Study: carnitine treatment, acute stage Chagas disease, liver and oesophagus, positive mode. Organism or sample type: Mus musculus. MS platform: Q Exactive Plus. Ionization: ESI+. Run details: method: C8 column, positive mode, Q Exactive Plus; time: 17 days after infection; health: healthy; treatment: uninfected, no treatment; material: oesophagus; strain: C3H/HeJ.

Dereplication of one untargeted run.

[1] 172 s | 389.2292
# Top [over 60%]
389.229 [precursor]
# Mid [5 to 25%]
67.055 [C5H7+]	81.070 [C6H9+]
# Low [up to 5%]
55.055 [C4H7+]	69.070 [C5H9+]	79.055 [C6H7+]	83.086 [C6H11+]	91.054 [C7H7+]	93.070 [C7H9+]	95.086 [C7H11+]	105.070 [C8H9+]	107.049 [C7H7O+]	107.086 [C8H11+]	109.101 [C8H13+]	117.070 [C9H9+]	119.086 [C9H11+]	131.085 [C10H11+]	149.023 [C8H5O3+]
Assignment: C21H34NaO5+; most likely C21H34O5 as [M+Na]+. No structure assigned. (p = 0.96)

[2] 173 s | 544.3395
# Top [over 60%]
184.073 [C5H15NO4P+]
# High [25 to 60%]
86.097 [C5H12N+]
# Mid [5 to 25%]
60.081 [C3H10N+]	104.107 [C5H14NO+]	125.000 [C2H6O4P+]	544.339 [precursor]
# Low [up to 5%]
71.073	98.984	185.077	484.252
Assignment: Level 3: LPC 20:4 | C28H50NO7P | [M+H]+. Double-bond position and branching are not determined.

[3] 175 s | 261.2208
# Top [over 60%]
93.070 [C7H9+]	261.221 [precursor]
# High [25 to 60%]
67.055 [C5H7+]	79.055 [C6H7+]	81.070 [C6H9+]	91.055 [C7H7+]	95.086 [C7H11+]	107.086 [C8H11+]	121.101
# Mid [5 to 25%]
55.055 [C4H7+]	105.070 [C8H9+]	119.086 [C9H11+]	131.085 [C10H11+]	135.117 [C10H15+]	145.101 [C11H13+]	149.132 [C11H17+]	163.148 [C12H19+]	243.210 [C18H27+]
Assignment: Ion formula C18H29O+; adduct and structure open. (p = 1.00)

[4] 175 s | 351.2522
# Top [over 60%]
67.055 [C5H7+]	71.086 [C5H11+]	79.055 [C6H7+]	81.070 [C6H9+]	93.070 [C7H9+]	179.143 [C12H19O+]	277.216 [C18H29O2+]	351.252 [precursor]
# High [25 to 60%]
55.055 [C4H7+]	57.034 [C3H5O+]	69.070 [C5H9+]	91.055 [C7H7+]	95.086 [C7H11+]	99.081 [C6H11O+]	105.070 [C8H9+]	107.086 [C8H11+]	135.117 [C10H15+]	151.112 [C10H15O+]
Assignment: Ion formula C21H35O4+; adduct and structure open. (p = 1.00)

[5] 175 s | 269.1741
# Top [over 60%]
67.055 [C5H7+]	81.070 [C6H9+]	93.070 [C7H9+]	269.174 [precursor]
# High [25 to 60%]
57.034 [C3H5O+]	69.070 [C5H9+]	79.055 [C6H7+]	95.086 [C7H11+]	107.086 [C8H11+]	149.132 [C11H17+]
# Mid [5 to 25%]
55.055 [C4H7+]	83.086 [C6H11+]	91.055 [C7H7+]	97.065 [C6H9O+]	121.101	159.117 [C12H15+]	177.127 [C12H17O+]	195.137
Assignment: Ion formula C15H25O4+; adduct and structure open. (p = 1.00)

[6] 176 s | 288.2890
# Top [over 60%]
288.289 [precursor]
# Mid [5 to 25%]
55.055 [C4H7+]	57.071 [C4H9+]	67.055 [C5H7+]	70.066	71.086 [C5H11+]	79.055 [C6H7+]	81.070 [C6H9+]	88.076	91.055	93.070 [C7H9+]	105.070	106.086	117.070	119.086	131.086	133.101	145.101
Assignment: Ion formula C17H38NO2+; adduct and structure open. (p = 1.00)

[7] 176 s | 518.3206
# Top [over 60%]
104.107 [C5H14NO+]
# High [25 to 60%]
86.097 [C5H12N+]	184.073	459.248 [C21H41NaO7P+]
# Mid [5 to 25%]
60.081 [C3H10N+]	125.000	146.982 [C2H5NaO4P+]	313.273 [C19H37O3+]	460.252	518.321 [precursor]
# Low [up to 5%]
57.071 [C4H9+]	71.074	71.086 [C5H11+]	105.111
Assignment: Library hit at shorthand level: LPC 16:0 | C24H50NO7P | [M+Na]+.

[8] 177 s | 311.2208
# Top [over 60%]
293.210 [C18H29O3+]
# Mid [5 to 25%]
55.019 [C3H3O+]	55.055 [C4H7+]	67.055 [C5H7+]	69.070 [C5H9+]	71.086 [C5H11+]	79.055 [C6H7+]	81.070 [C6H9+]	83.086 [C6H11+]	91.055 [C7H7+]	93.070 [C7H9+]	95.086 [C7H11+]	97.101 [C7H13+]	99.081 [C6H11O+]	107.086 [C8H11+]	125.096 [C8H13O+]	275.200	294.214
Assignment: Ion formula C18H31O4+; adduct and structure open. (p = 1.00)

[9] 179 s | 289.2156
# Top [over 60%]
105.070 [C8H9+]	289.216 [precursor]
# High [25 to 60%]
67.055 [C5H7+]	81.070 [C6H9+]	91.055 [C7H7+]	93.070 [C7H9+]	119.086 [C9H11+]	133.101 [C10H13+]	145.101 [C11H13+]	147.117 [C11H15+]
# Mid [5 to 25%]
55.055 [C4H7+]	69.070 [C5H9+]	79.055 [C6H7+]	95.086 [C7H11+]	107.086 [C8H11+]	131.086 [C10H11+]	159.117 [C12H15+]	257.190 [C18H25O+]
Assignment: Ion formula C19H29O2+; adduct and structure open. (p = 1.00)

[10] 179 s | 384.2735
# Top [over 60%]
384.274 [precursor]
# High [25 to 60%]
55.055 [C4H7+]	67.055 [C5H7+]	69.071 [C5H9+]	71.086 [C5H11+]	79.055 [C6H7+]	81.070 [C6H9+]	91.055 [C7H7+]	93.070 [C7H9+]	95.086 [C7H11+]	109.101 [C8H13+]	119.086 [C9H11+]	293.210
# Mid [5 to 25%]
81.034 [C5H5O+]	83.086 [C6H11+]	100.112	105.070 [C8H9+]	107.086 [C8H11+]
Assignment: Ion formula C21H38NO5+; adduct and structure open. (p = 1.00)

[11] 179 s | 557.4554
# Top [over 60%]
557.455 [precursor]
# High [25 to 60%]
67.055 [C5H7+]	81.070 [C6H9+]	95.086 [C7H11+]	105.070 [C8H9+]	119.086 [C9H11+]
# Mid [5 to 25%]
55.055 [C4H7+]	69.070 [C5H9+]	79.055 [C6H7+]	83.086 [C6H11+]	91.055 [C7H7+]	93.070 [C7H9+]	107.086 [C8H11+]	109.101 [C8H13+]	131.086 [C10H11+]	133.101 [C10H13+]	145.101 [C11H13+]	539.444
Assignment: Precursor ion composition C36H61O4+; no structure assigned.

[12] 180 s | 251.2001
# Top [over 60%]
67.055 [C5H7+]	81.070 [C6H9+]	95.086 [C7H11+]
# High [25 to 60%]
55.055 [C4H7+]	69.070 [C5H9+]	79.055 [C6H7+]	93.070 [C7H9+]	109.101 [C8H13+]	121.101	249.221
# Mid [5 to 25%]
81.034 [C5H5O+]	91.055 [C7H7+]	95.049 [C6H7O+]	105.070 [C8H9+]	107.086 [C8H11+]	119.086 [C9H11+]	135.117 [C10H15+]	251.200 [precursor]
Assignment: Ion formula C16H27O2+; adduct and structure open. Likely class: Fatty Acyls. (p = 1.00)

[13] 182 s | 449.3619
# Top [over 60%]
55.055 [C4H7+]	67.055 [C5H7+]	69.070 [C5H9+]	71.086 [C5H11+]	79.055 [C6H7+]	81.070 [C6H9+]	93.070 [C7H9+]	95.086 [C7H11+]
# High [25 to 60%]
55.019 [C3H3O+]	83.086 [C6H11+]	91.055 [C7H7+]	97.102 [C7H13+]	99.081 [C6H11O+]	105.070 [C8H9+]	107.086 [C8H11+]	139.111 [C9H15O+]	399.326 [C27H43O2+]	431.353 [C28H47O3+]
Assignment: Tentative composition C28H49O4+. (p = 0.82)

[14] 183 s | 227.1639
# Top [over 60%]
67.055 [C5H7+]	81.070 [C6H9+]	93.070 [C7H9+]
# High [25 to 60%]
55.055 [C4H7+]	69.070 [C5H9+]	79.055 [C6H7+]	81.034 [C5H5O+]	83.086 [C6H11+]	91.055 [C7H7+]	95.086 [C7H11+]	107.086 [C8H11+]	109.101 [C8H13+]	149.132 [C11H17+]	159.117	193.122	195.138
# Mid [5 to 25%]
83.050 [C5H7O+]	95.050 [C6H7O+]
Assignment: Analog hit: FA 18:3;O | [M+H]+ | delta -68.0626 | -C5H8. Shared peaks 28, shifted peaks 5. So [M+H]+ of C13H22O3. The link is tentative.

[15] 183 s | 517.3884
# Top [over 60%]
67.055 [C5H7+]	81.070 [C6H9+]	95.086 [C7H11+]	517.388 [precursor]
# High [25 to 60%]
55.055 [C4H7+]	69.070 [C5H9+]	79.055 [C6H7+]	91.055 [C7H7+]	93.070 [C7H9+]	105.070 [C8H9+]	107.086 [C8H11+]	109.101 [C8H13+]	119.086 [C9H11+]	485.362 [C31H49O4+]
# Mid [5 to 25%]
83.086 [C6H11+]	121.101	131.085 [C10H11+]	133.101 [C10H13+]
Assignment: The ion is best explained as C32H53O5+.

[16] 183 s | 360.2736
# Top [over 60%]
55.055 [C4H7+]	67.055 [C5H7+]	79.055 [C6H7+]	81.070 [C6H9+]	93.070 [C7H9+]	95.086 [C7H11+]
# High [25 to 60%]
60.045	69.070 [C5H9+]	71.013 [C3H3O2+]	83.086 [C6H11+]	91.055 [C7H7+]	97.101 [C7H13+]	105.070 [C8H9+]	107.086 [C8H11+]	109.101 [C8H13+]	119.086 [C9H11+]	121.101	125.096 [C8H13O+]
Assignment: Ion formula C19H38NO5+; adduct and structure open. (p = 1.00)

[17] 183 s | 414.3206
# Top [over 60%]
414.320 [precursor]
# High [25 to 60%]
81.070 [C6H9+]
# Mid [5 to 25%]
55.055 [C4H7+]	57.071 [C4H9+]	60.045 [C2H6NO+]	67.055 [C5H7+]	69.070 [C5H9+]	79.055 [C6H7+]	83.086 [C6H11+]	90.055 [C3H8NO2+]	91.055 [C7H7+]	93.070 [C7H9+]	95.086 [C7H11+]	105.070 [C8H9+]	109.101 [C8H13+]	142.159 [C9H20N+]	280.263 [C18H34NO+]	372.309
Assignment: Ion formula C23H44NO5+; adduct and structure open. (p = 0.99)

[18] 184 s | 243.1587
# Top [over 60%]
81.034 [C5H5O+]	193.122 [C12H17O2+]	211.133 [C12H19O3+]
# High [25 to 60%]
55.055 [C4H7+]	67.055 [C5H7+]	79.055 [C6H7+]	81.070 [C6H9+]	83.050 [C5H7O+]	83.086 [C6H11+]	91.055 [C7H7+]	93.070 [C7H9+]	95.049 [C6H7O+]	105.070 [C8H9+]	119.086 [C9H11+]	131.086 [C10H11+]	157.101 [C12H13+]	241.195
# Mid [5 to 25%]
147.117 [C11H15+]
Assignment: C13H23O4+; most likely C13H22O4 as [M+H]+. No structure assigned. (p = 0.92)

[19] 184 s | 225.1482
# Top [over 60%]
67.055 [C5H7+]	81.034 [C5H5O+]	81.070 [C6H9+]	93.070 [C7H9+]	193.122 [C12H17O2+]
# High [25 to 60%]
55.055 [C4H7+]	69.070 [C5H9+]	79.055 [C6H7+]	83.050 [C5H7O+]	83.086 [C6H11+]	91.055 [C7H7+]	95.049 [C6H7O+]	95.086 [C7H11+]	105.070 [C8H9+]	107.086 [C8H11+]	119.086 [C9H11+]	133.101 [C10H13+]	149.132 [C11H17+]
Assignment: Ion formula C13H21O3+; adduct and structure open. (p = 1.00)

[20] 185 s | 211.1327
# Top [over 60%]
81.034 [C5H5O+]	81.070 [C6H9+]
# High [25 to 60%]
55.055 [C4H7+]	56.050	67.055 [C5H7+]	79.055 [C6H7+]	83.050 [C5H7O+]	83.086 [C6H11+]	91.055 [C7H7+]	93.070 [C7H9+]	95.049 [C6H7O+]	95.086 [C7H11+]	105.070 [C8H9+]	193.122 [C12H17O2+]	211.132 [precursor]
# Mid [5 to 25%]
119.086 [C9H11+]	133.101 [C10H13+]	157.101 [C12H13+]
Assignment: Ion formula C12H19O3+; adduct and structure open. (p = 1.00) Possibly an in-source product of 18.
